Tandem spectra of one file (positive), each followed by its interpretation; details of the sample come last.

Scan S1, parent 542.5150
240.266=4.7 [C16H34N+]
252.270=17.6 [C17H34N+]
253.270=4.6
270.278=24.1 [C17H36NO+]
271.280=5.3
272.260=4.2
273.262=3.7
471.352=3.5
506.495=8.3 [C33H64NO2+ (2 H2O lost)]
524.505=64.1 [C33H66NO3+ (H2O lost)]
525.505=24.1
526.519=5.9
540.322=3.1
542.515=100.0 [C33H68NO4+ (precursor)]
-> Ion C33H68NO4+, likely [M+H]+ of C33H67NO4; structure open. Likely class: Sphingolipids. Confidence 0.98. RT = 9.4 min

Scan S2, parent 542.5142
95.083=3.2
240.268=12.2 [C16H34N+]
252.268=27.0 [C17H34N+]
253.272=7.4
270.280=45.4 [C17H36NO+]
271.283=8.4
272.257=14.0 [C16H34NO2+]
506.506=5.6
507.506=3.5
524.450=4.1
524.503=94.2 [C33H66NO3+ (H2O lost)]
525.508=33.6
526.513=4.5
542.515=100.0 [C33H68NO4+ (precursor)]
-> Ion C33H68NO4+, likely [M+H]+ of C33H67NO4; structure open. Likely class: Sphingolipids. Confidence 0.97. RT = 9.4 min

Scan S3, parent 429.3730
83.087=2.8
137.096=2.4 [C9H13O+]
149.096=3.6 [C10H13O+]
163.113=4.1
165.090=38.7 [C10H13O2+]
166.091=2.1
175.112=2.1 [C12H15O+]
177.091=6.8 [C11H13O2+]
191.106=4.5 [C12H15O2+]
205.123=6.4 [C13H17O2+]
219.134=2.3
303.235=2.1
427.303=5.5
429.373=100.0 [C29H49O2+ (precursor)]
-> Ion formula C29H49O2+; adduct and structure open. Likely class: Prenol lipids. Confidence 0.96. RT = 9.1 min

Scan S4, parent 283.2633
83.085=29.3 [C6H11+]
85.101=45.7 [C6H13+]
97.101=28.8 [C7H13+]
111.081=25.5 [C7H11O+]
125.095=33.7 [C8H13O+]
135.117=37.4 [C10H15+]
139.111=34.4 [C9H15O+]
149.133=33.9 [C11H17+]
153.127=34.0 [C10H17O+]
167.142=27.3 [C11H19O+]
195.174=24.9 [C13H23O+ (C5H12O lost)]
247.242=96.5 [C18H31+ (2 H2O lost)]
265.252=100.0 [C18H33O+ (H2O lost)]
266.255=25.6
-> Ion formula C18H35O2+; adduct and structure open. Confidence 1.00. RT = 6.5 min

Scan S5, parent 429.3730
85.101=2.0 [C6H13+]
149.094=2.0
163.111=7.7 [C11H15O+]
165.091=34.5 [C10H13O2+]
166.094=3.3
175.112=2.1 [C12H15O+]
177.091=3.9 [C11H13O2+]
191.107=3.7 [C12H15O2+]
205.123=5.2 [C13H17O2+]
219.135=2.4
233.152=3.9 [C15H21O2+]
427.303=4.1
427.352=2.6
429.373=100.0 [C29H49O2+ (precursor)]
-> Ion formula C29H49O2+; adduct and structure open. Likely class: Prenol lipids. Confidence 0.98. RT = 9.1 min.
Chance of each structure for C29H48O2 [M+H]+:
Cc1c(C)c2c(c(C)c1O)CCC(C)(C=CCC(C)CCCC(C)CCCC(C)C)O2 (0.26)
other (0.74)

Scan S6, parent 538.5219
133.064=5.2 [C9H9O+]
135.114=6.5
198.221=7.3 [C13H28N+]
216.784=6.8
228.123=5.2
264.268=100.0 [C18H34N+]
265.270=17.2
282.277=26.7
283.284=11.2
499.373=11.7
502.510=5.9
520.507=49.8 [C34H66NO2+ (H2O lost)]
521.512=17.7
522.516=7.6
-> Fragments are those of a ceramide. Mass fits Cer 18:1;O2/16:0, C34H67NO3, as [M+H]+. RT = 9.9 min

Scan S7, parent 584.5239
252.268=30.2 [C17H34N+]
253.269=6.9
270.279=13.8 [C17H36NO+]
272.263=10.1
506.497=20.3
524.505=100.0 [C33H66NO3+ (C2H4O2 lost)]
525.507=39.6
526.512=11.9
558.025=9.7
566.515=63.1 [C35H68NO4+ (H2O lost)]
567.517=18.7
582.368=18.1
582.867=11.9
584.526=94.4 [C35H70NO5+ (precursor)]
-> Ion C35H70NO5+, likely [M+H]+ of C35H69NO5; structure open. Confidence 0.95. RT = 9.6 min

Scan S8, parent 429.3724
81.069=4.2 [C6H9+]
85.101=4.7 [C6H13+]
109.103=6.4
161.057=5.4
163.111=8.1 [C11H15O+]
165.091=59.3 [C10H13O2+]
166.092=7.7
167.071=16.2
177.090=8.8 [C11H13O2+]
191.108=8.8
205.124=4.8
247.168=5.9 [C16H23O2+]
427.307=10.6
429.372=100.0 [C29H49O2+ (precursor)]
-> Ion formula C29H49O2+; adduct and structure open. Confidence 0.98. RT = 9.2 min

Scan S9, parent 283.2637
83.085=41.8 [C6H11+]
85.101=30.2 [C6H13+]
97.100=25.6
125.096=34.3 [C8H13O+]
135.118=36.0
139.112=32.3 [C9H15O+]
149.133=24.7
153.126=41.9 [C10H17O+]
167.142=25.7 [C11H19O+]
177.163=28.9
181.159=24.9 [C12H21O+]
185.153=23.1 [C11H21O2+ (C7H14 lost)]
247.241=82.3 [C18H31+ (2 H2O lost)]
265.252=100.0 [C18H33O+ (H2O lost)]
-> Ion formula C18H35O2+; adduct and structure open. Confidence 1.00. RT = 6.4 min

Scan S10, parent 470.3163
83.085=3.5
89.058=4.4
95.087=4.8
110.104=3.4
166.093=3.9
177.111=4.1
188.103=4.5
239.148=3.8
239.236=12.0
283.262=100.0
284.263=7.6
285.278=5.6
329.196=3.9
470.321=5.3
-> No annotation. RT = 7.4 min

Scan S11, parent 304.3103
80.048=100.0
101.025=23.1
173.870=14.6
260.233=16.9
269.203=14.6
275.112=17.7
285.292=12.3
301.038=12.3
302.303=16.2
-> Not annotated. RT = 8.4 min

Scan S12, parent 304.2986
80.049=7.3 [C5H6N+]
198.076=1.3
213.244=1.6
260.205=1.2
304.300=100.0 [C21H38N+ (precursor)]
-> Ion formula C21H38N+; adduct and structure open. Likely class: Pyridines and derivatives. Confidence 0.99. RT = 9.1 min

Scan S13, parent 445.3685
145.099=10.9
149.095=10.1 [C10H13O+]
161.054=11.5
165.091=31.8 [C10H13O2+]
205.124=11.7
205.158=8.7 [C14H21O+]
287.282=8.9
296.262=9.5
311.295=11.5 [C20H39O2+]
317.237=10.6
425.256=11.5
427.357=100.0 [C29H47O2+ (H2O lost)]
428.358=23.2
443.328=11.7
-> Ion formula C29H49O3+; adduct and structure open. Confidence 0.92. RT = 7.4 min.
Chance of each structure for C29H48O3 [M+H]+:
b-hydroxy-4b-methyl-5a-cholest-7-ene-4a-carboxylate, CC(C)CCCC(C)C1CCC2C3=CCC4C(C)(CCC(O)C4(C)C(=O)O)C3CCC21C (0.19)
3b,5-dihydroxy-5a-stigmast-7-en-6-one, CCC(CCC(C)C1CCC2C3=CC(=O)C4(O)CC(O)CCC4(C)C3CCC21C)C(C)C (0.06)
other (0.75)

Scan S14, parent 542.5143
109.101=3.9
237.217=4.0
240.267=5.8 [C16H34N+]
252.269=32.0 [C17H34N+]
253.275=12.1
270.280=38.2 [C17H36NO+]
271.281=11.0
272.260=9.7
288.291=4.5
506.492=9.5 [C33H64NO2+ (2 H2O lost)]
524.505=100.0 [C33H66NO3+ (H2O lost)]
525.508=29.0
540.544=4.0
542.515=94.0 [C33H68NO4+ (precursor)]
-> Ion C33H68NO4+, likely [M+H]+ of C33H67NO4; structure open. Likely class: Sphingolipids. Confidence 0.97. RT = 9.4 min

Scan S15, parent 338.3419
83.085=4.3 [C6H11+]
85.100=2.2 [C6H13+]
97.101=5.6 [C7H13+]
100.074=2.3
111.117=3.8 [C8H15+]
114.090=2.9 [C6H12NO+]
128.106=2.9 [C7H14NO+]
135.116=2.2 [C10H15+]
142.123=2.1
198.184=3.0 [C12H24NO+]
303.306=6.2
321.315=13.6 [C22H41O+ (NH3 lost)]
322.316=2.1
338.342=100.0 [C22H44NO+ (precursor)]
-> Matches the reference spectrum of FA 22:1 amide: C22H43NO, ion [M+H]+. Class: fatty acid amide. RT = 8.4 min

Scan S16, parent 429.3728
95.086=2.5 [C7H11+]
149.096=3.6 [C10H13O+]
163.110=6.4
165.091=38.2 [C10H13O2+]
166.095=4.2
175.111=2.1 [C12H15O+]
177.090=4.1 [C11H13O2+]
191.107=7.2 [C12H15O2+]
205.122=8.1 [C13H17O2+]
219.137=4.9 [C14H19O2+]
233.155=2.5 [C15H21O2+]
411.364=2.3
427.306=5.8
429.373=100.0 [C29H49O2+ (precursor)]
-> Ion formula C29H49O2+; adduct and structure open. Likely class: Prenol lipids. Confidence 0.98. RT = 9.1 min

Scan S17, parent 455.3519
119.085=13.1 [C9H11+]
121.101=12.2 [C9H13+]
135.117=12.5 [C10H15+]
161.132=12.0 [C12H17+]
163.148=18.3 [C12H19+]
175.148=17.0 [C13H19+]
203.180=13.3 [C15H23+]
221.189=13.1 [C15H25O+]
261.185=26.1 [C17H25O2+]
409.345=12.7 [C29H45O+ (CH2O2 lost)]
425.342=18.3 [C29H45O2+ (CH2O lost)]
437.340=50.9 [C30H45O2+ (H2O lost)]
441.322=12.0
455.350=100.0 [C30H47O3+ (precursor)]
-> Ion formula C30H47O3+; adduct and structure open. Likely class: Prenol lipids. Confidence 1.00. RT = 6.4 min

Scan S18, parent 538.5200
236.232=6.1
252.273=8.4
256.264=4.7 [C16H34NO+]
258.233=4.8
264.269=100.0 [C18H34N+]
265.273=25.4
266.273=4.7
281.295=6.7
282.280=24.0 [C18H36NO+]
502.496=9.5 [C34H64NO+ (2 H2O lost)]
520.509=71.7 [C34H66NO2+ (H2O lost)]
521.512=35.8
522.504=7.7
536.307=4.8
-> Cer 18:1;O2/16:0, C34H67NO3, [M+H]+; ceramide by its class-specific fragments. RT = 9.9 min

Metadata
Source: Homo sapiens
Instrument: maXis
Study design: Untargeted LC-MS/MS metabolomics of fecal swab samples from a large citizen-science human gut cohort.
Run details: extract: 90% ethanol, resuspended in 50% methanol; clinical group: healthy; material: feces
Dataset: AmericanGut3K dataset
Accession: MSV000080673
